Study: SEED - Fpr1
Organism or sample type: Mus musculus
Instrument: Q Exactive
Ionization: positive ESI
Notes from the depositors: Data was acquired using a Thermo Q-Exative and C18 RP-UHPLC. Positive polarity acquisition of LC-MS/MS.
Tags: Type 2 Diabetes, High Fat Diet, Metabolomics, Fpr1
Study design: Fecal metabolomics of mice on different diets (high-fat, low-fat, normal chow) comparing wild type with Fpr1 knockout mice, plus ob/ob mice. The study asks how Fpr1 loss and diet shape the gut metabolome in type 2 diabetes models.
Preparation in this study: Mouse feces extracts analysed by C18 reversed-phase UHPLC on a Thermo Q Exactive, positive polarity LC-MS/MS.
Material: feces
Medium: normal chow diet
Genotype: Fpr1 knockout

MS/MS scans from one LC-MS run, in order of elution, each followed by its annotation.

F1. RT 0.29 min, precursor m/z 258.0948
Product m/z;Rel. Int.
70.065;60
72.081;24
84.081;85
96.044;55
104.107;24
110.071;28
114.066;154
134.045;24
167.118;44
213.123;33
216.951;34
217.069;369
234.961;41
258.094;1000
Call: Ion C9H17NNaO6+, likely [M+Na]+ of C9H17NO6; structure open. This ion alone may not settle the call. Confidence 0.92.
Fragment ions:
70.065 C4H8N+
72.081 C4H10N+
84.081 C5H10N+
96.044 C5H6NO+
104.107 C5H14NO+
134.045 C4H8NO4+
217.069 C7H14NaO6+ (C2H3N lost)
258.094 C9H17NNaO6+ precursor

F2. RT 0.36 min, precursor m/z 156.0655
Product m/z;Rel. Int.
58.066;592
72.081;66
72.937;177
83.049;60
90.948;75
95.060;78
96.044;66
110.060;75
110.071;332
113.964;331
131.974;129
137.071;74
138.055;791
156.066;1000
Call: Composition C7H10NO3+; not identified further. Confidence 0.96.
Fragment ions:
58.066 C3H8N+ (C4H2O3 lost)
72.081 C4H10N+ (C3O3 lost)
83.049 C5H7O+ (C2H3NO2 lost)
96.044 C5H6NO+ (C2H4O2 lost)
110.060 C6H8NO+ (CH2O2 lost)
138.055 C7H8NO2+ (H2O lost)
156.066 C7H10NO3+ precursor

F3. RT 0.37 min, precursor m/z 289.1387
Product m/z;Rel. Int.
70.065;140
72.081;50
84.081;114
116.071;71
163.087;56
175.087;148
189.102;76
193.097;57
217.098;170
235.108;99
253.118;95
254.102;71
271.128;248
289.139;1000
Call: Ion C12H21N2O6+, likely [M+H]+ of C12H20N2O6; structure open. Confidence 0.98.
Candidates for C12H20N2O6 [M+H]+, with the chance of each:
4-[6-(2,3,4-trihydroxybutyl)pyrazin-2-yl]butane-1,2,3-triol, OCC(O)C(O)Cc1cncc(CC(O)C(O)CO)n1: 0.09
4-[5-(2,3,4-trihydroxybutyl)pyrazin-2-yl]butane-1,2,3-triol, OCC(O)C(O)Cc1cnc(CC(O)C(O)CO)cn1 (in silico): 0.08
1-[5-(3,4-dihydroxybutyl)pyrazin-2-yl]butane-1,2,3,4-tetrol, OCC(O)CCc1cnc(C(O)C(O)C(O)CO)cn1: 0.04
none of these: 0.79
Fragment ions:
70.065 C4H8N+
72.081 C4H10N+
84.081 C5H10N+
116.071 C5H10NO2+
163.087 C9H11N2O+
175.087 C10H11N2O+
189.102 C11H13N2O+
193.097 C10H13N2O2+ (C2H8O4 lost)
217.098 C12H13N2O2+ (H8O4 lost)
235.108 C12H15N2O3+ (3 H2O lost)
253.118 C12H17N2O4+ (2 H2O lost)
254.102 C12H16NO5+ (H2O + NH3 lost)
271.128 C12H19N2O5+ (H2O lost)
289.139 C12H21N2O6+ precursor

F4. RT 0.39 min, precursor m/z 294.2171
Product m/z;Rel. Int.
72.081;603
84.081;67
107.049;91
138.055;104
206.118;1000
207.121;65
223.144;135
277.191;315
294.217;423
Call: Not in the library, but it fragments like a known compound (NCCCCNCCCNC(=O)C=Cc1ccccc1) offset by +18.0106 = +H2O. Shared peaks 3, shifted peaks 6. Ion formula C16H28N3O2+. The formula is firmer than the structure.
Fragment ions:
72.081 C4H10N+
206.118 C12H16NO2+ (C4H12N2 lost)
223.144 C12H19N2O2+ (C4H9N lost)
277.191 C16H25N2O2+ (NH3 lost)
294.217 C16H28N3O2+ precursor

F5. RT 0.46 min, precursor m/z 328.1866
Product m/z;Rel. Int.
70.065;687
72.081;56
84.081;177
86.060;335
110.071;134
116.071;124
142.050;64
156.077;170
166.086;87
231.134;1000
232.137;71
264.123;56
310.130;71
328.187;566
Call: Ion C15H26N3O5+, likely [M+H]+ of C15H25N3O5; structure open. Confidence 0.99.
Candidates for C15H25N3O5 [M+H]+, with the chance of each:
CC(C)C(NC(=O)C1CC(O)CN1C(=O)C1CCCN1)C(=O)O (in silico): 0.20
none of these: 0.80
Fragment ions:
70.065 C4H8N+
72.081 C4H10N+
84.081 C5H10N+
86.060 C4H8NO+
110.071 C5H8N3+
116.071 C5H10NO2+
142.050 C6H8NO3+
156.077 C6H10N3O2+
166.086 C9H12NO2+
231.134 C10H19N2O4+ (C5H7NO lost)
264.123 C14H18NO4+ (CH8N2O lost)
328.187 C15H26N3O5+ precursor

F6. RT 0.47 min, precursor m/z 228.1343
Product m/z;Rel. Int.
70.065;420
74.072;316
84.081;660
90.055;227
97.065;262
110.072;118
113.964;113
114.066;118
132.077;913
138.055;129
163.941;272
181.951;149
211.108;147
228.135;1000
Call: Ion C10H18N3O3+, likely [M+H]+ of C10H17N3O3; structure open. Confidence 0.91.
Candidates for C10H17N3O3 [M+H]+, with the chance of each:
CCCC=CC(=O)NC(=N)N(C)CC(=O)O (in silico): 0.14
5-imino-4-methyl-1-oxa-4,6-diazacyclododecane-2,7-dione, CN1CC(=O)OCCCCCC(=O)NC1=N: 0.05
none of these: 0.81
Fragment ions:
70.065 C4H8N+
84.081 C5H10N+
90.055 C3H8NO2+
97.065 C6H9O+
110.072 C5H8N3+
114.066 C4H8N3O+
132.077 C4H10N3O2+ (C6H8O lost)
138.055 C7H8NO2+ (C3H10N2O lost)
211.108 C10H15N2O3+ (NH3 lost)
228.135 C10H18N3O3+ precursor

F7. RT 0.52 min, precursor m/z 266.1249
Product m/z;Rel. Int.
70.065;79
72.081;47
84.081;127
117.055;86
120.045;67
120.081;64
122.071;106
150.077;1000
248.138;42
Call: Ion C11H16N5O3+, likely [M+H]+ of C11H15N5O3; structure open. Confidence 0.95.
Fragment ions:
70.065 C4H8N+
72.081 C4H10N+
84.081 C5H10N+
117.055 C5H9O3+
120.045 C7H6NO+
120.081 C8H10N+
122.071 C6H8N3+
150.077 C6H8N5+

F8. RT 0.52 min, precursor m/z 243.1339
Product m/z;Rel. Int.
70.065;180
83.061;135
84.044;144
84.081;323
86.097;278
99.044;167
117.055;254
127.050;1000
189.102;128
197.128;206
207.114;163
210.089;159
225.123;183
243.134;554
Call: Composition C11H19N2O4+; not identified further. Confidence 1.00.
Fragment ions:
70.065 C4H8N+
83.061 C4H7N2+
84.044 C4H6NO+
84.081 C5H10N+
86.097 C5H12N+
99.044 C5H7O2+
117.055 C5H9O3+
127.050 C5H7N2O2+
189.102 C11H13N2O+ (3 H2O lost)
197.128 C10H17N2O2+ (CH2O2 lost)
210.089 C11H14O4+•
225.123 C11H17N2O3+ (H2O lost)
243.134 C11H19N2O4+ precursor
